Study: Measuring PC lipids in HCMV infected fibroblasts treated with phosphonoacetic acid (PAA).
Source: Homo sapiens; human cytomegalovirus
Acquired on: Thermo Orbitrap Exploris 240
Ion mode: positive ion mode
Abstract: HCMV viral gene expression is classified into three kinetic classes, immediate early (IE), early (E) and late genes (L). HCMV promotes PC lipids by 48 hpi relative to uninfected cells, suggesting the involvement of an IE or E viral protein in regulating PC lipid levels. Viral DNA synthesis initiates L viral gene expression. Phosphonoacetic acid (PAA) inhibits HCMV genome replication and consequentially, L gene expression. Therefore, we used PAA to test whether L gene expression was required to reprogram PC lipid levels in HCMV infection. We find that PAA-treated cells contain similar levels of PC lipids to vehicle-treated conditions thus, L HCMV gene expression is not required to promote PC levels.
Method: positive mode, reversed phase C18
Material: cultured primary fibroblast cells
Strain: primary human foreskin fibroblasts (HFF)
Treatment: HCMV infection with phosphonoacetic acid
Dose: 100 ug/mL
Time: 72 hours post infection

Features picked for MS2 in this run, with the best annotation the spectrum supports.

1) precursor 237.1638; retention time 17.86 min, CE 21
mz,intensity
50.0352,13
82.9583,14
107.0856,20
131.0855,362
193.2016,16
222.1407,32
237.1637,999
Fragment formulas: 131.0855 C10H11+, 107.0856 C8H11+. The ion is C18H21+.

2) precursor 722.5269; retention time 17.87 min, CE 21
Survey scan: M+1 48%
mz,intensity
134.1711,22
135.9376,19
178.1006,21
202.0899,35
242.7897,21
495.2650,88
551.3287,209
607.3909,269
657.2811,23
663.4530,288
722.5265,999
Unassigned.

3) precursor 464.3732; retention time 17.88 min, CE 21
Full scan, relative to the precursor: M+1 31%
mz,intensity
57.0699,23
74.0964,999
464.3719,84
Tentative composition C28H50NO4+.

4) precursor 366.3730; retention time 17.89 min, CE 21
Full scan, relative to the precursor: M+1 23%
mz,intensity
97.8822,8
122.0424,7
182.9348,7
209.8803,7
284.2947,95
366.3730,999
The ion is C24H48NO+.
Structure candidates for C24H47NO [M+H]+, most likely first: N-cyclohexyloctadecanamide, CCCCCCCCCCCCCCCCCC(=O)NC1CCCCC1 (8%) | N-(3-ethylcyclobutyl)octadecanamide, CCCCCCCCCCCCCCCCCC(=O)NC1CC(CC)C1 (3%) | not listed (89%)

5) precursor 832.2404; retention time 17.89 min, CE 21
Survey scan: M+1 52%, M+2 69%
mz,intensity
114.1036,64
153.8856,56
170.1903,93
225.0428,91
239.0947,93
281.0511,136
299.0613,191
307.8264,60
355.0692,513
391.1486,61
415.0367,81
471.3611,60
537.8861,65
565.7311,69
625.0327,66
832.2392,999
Unknown.

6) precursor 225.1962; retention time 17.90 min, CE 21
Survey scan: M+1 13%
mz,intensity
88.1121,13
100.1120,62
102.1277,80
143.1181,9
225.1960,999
Assigned ions: 102.1277 C6H16N+, 100.1120 C6H14N+. Dicyclohexylurea, O=C(NC1CCCCC1)NC1CCCCC1; C13H24N2O, [M+H]+. No standard was run. Class: Organic carbonic acids and derivatives.
Structure candidates for C13H24N2O [M+H]+, most likely first: Dicyclohexylurea, O=C(NC1CCCCC1)NC1CCCCC1 (92%) | not listed (8%)

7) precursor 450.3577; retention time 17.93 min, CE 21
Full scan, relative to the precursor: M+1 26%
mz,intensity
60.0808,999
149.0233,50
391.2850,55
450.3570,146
Fragment formulas: 391.2850 C24H39O4+, 149.0233 C8H5O3+, 60.0808 C3H10N+. The ion is C27H48NO4+.

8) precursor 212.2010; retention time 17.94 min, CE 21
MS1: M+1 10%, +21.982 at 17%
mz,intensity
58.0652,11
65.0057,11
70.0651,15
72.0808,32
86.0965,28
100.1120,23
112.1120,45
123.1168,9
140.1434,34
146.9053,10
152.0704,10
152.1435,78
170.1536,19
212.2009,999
Fragment formulas: 152.1435 C10H18N+, 140.1434 C9H18N+, 112.1120 C7H14N+, 100.1120 C6H14N+, 86.0965 C5H12N+, 72.0808 C4H10N+. The ion is C13H26NO+.

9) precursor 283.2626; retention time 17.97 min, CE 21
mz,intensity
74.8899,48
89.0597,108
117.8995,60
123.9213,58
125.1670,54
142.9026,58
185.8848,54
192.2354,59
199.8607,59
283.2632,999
No annotation.

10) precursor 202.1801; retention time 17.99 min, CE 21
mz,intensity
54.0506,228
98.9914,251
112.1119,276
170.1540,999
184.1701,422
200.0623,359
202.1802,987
Fragment formulas: 184.1701 C11H22NO+, 170.1540 C10H20NO+, 112.1119 C7H14N+. C11H24NO2+; most likely C11H23NO2 as [M+H]+. No structure assigned.
Structure candidates for C11H23NO2 [M+H]+, most likely first: 11-aminoundecanoicacid, NCCCCCCCCCCC(=O)O (11%) | not listed (89%)

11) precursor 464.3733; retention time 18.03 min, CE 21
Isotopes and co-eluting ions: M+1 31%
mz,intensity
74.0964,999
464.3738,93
Tentative composition C28H50NO4+.

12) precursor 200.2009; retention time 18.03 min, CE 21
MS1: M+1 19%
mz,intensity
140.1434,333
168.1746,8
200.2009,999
C12H26NO+; most likely C12H25NO as [M+H]+. No structure assigned.

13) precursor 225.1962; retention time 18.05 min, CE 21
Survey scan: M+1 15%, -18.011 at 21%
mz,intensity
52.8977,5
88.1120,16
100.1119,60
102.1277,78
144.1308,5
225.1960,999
Main product ions: 102.1277 C6H16N+, 100.1119 C6H14N+. Dicyclohexylurea, O=C(NC1CCCCC1)NC1CCCCC1; C13H24N2O, [M+H]+. No standard was run. Class: Organic carbonic acids and derivatives.
Structure candidates for C13H24N2O [M+H]+, most likely first: Dicyclohexylurea, O=C(NC1CCCCC1)NC1CCCCC1 (92%) | not listed (8%)

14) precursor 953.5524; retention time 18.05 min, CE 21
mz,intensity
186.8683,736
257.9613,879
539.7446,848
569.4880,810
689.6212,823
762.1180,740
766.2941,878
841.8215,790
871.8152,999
Unassigned.

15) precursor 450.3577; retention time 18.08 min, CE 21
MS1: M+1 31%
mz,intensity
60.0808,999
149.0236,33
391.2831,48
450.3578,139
Main product ions: 391.2831 C24H39O4+, 60.0808 C3H10N+. The ion is C27H48NO4+.

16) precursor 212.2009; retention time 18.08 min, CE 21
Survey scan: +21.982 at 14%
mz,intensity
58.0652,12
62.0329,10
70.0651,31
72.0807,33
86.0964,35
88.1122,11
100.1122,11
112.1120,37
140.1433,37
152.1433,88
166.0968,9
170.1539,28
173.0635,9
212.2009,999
Main product ions: 152.1433 C10H18N+, 140.1433 C9H18N+, 112.1120 C7H14N+, 86.0964 C5H12N+. The ion is C13H26NO+.

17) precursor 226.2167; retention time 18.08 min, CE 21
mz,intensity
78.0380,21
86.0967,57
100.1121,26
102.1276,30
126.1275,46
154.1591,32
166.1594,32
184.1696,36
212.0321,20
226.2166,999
Fragment formulas: 184.1696 C11H22NO+, 166.1594 C11H20N+, 154.1591 C10H20N+, 126.1275 C8H16N+, 102.1276 C6H16N+, 86.0967 C5H12N+. Tentative composition C14H28NO+.

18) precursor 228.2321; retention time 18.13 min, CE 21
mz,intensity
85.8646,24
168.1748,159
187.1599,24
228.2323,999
The ion is C14H30NO+.

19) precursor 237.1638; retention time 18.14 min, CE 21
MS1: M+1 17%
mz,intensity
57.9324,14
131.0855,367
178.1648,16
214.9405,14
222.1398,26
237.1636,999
The ion is C18H21+.

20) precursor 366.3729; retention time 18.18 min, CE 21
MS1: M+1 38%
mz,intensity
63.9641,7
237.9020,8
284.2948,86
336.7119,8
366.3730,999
The ion is C24H48NO+.
Structure candidates for C24H47NO [M+H]+, most likely first: N-cyclohexyloctadecanamide, CCCCCCCCCCCCCCCCCC(=O)NC1CCCCC1 (14%) | not listed (86%)

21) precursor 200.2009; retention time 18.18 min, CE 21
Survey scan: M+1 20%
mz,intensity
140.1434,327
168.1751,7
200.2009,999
C12H26NO+; most likely C12H25NO as [M+H]+. No structure assigned.

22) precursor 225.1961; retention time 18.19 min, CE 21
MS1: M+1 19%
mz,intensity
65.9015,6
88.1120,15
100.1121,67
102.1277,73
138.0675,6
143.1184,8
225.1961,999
Fragment formulas: 143.1184 C7H15N2O+, 102.1277 C6H16N+, 100.1121 C6H14N+, 88.1120 C5H14N+. Dicyclohexylurea, O=C(NC1CCCCC1)NC1CCCCC1; C13H24N2O, [M+H]+. No standard was run. Class: Organic carbonic acids and derivatives.
Structure candidates for C13H24N2O [M+H]+, most likely first: Dicyclohexylurea, O=C(NC1CCCCC1)NC1CCCCC1 (92%) | not listed (8%)

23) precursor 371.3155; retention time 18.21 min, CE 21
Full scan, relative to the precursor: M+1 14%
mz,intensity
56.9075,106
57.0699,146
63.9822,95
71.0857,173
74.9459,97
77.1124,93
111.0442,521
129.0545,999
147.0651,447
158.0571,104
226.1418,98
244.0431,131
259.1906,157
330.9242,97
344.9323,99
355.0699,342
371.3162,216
Assigned ions: 147.0651 C6H11O4+, 129.0545 C6H9O3+, 111.0442 C6H7O2+, 71.0857 C5H11+. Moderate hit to Di(2-ethylhexyl) adipate, C(C)CCC(CC)COC(=O)CCCCC(=O)OCC(CC)CCCC; C22H42O4 as [M+H]+. The formula is firmer than the structure. (Lipids and lipid-like molecules > Fatty Acyls)

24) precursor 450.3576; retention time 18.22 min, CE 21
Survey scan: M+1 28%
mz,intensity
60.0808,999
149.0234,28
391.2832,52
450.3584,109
Main product ions: 391.2832 C24H39O4+, 60.0808 C3H10N+. The ion is C27H48NO4+.

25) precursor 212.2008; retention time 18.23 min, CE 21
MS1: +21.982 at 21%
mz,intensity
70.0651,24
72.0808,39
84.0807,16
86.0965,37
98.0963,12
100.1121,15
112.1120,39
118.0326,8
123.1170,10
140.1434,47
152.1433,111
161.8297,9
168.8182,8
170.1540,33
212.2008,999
Main product ions: 152.1433 C10H18N+, 140.1434 C9H18N+, 112.1120 C7H14N+. The ion is C13H26NO+.

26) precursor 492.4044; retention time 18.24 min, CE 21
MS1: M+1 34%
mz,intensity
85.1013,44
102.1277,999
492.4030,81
Peaks explained: 102.1277 C6H16N+, 85.1013 C6H13+. Tentative composition C30H54NO4+.

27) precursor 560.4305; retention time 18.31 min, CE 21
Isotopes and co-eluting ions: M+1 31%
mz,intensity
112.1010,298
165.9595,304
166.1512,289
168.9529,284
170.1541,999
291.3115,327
Unknown.

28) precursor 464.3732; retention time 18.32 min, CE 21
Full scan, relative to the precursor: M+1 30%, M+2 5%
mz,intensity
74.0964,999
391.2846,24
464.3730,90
Tentative composition C28H50NO4+.

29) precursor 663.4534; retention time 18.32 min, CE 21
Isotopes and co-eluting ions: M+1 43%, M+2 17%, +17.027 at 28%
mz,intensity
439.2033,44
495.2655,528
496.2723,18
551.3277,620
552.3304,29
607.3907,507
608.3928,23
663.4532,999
Losses: C4H8 (butene) to 607.3907. [M+H]+, C42H63O4P, CC(C)(C)c1ccc(OP(=O)(Oc2ccc(C(C)(C)C)cc2C(C)(C)C)Oc2ccc(C(C)(C)C)cc2C(C)(C)C)c(C(C)(C)C)c1, Tris(2,4-di-tert-butylphenyl)phosphate [level 2]. Class: Organic phosphoric acids and derivatives.
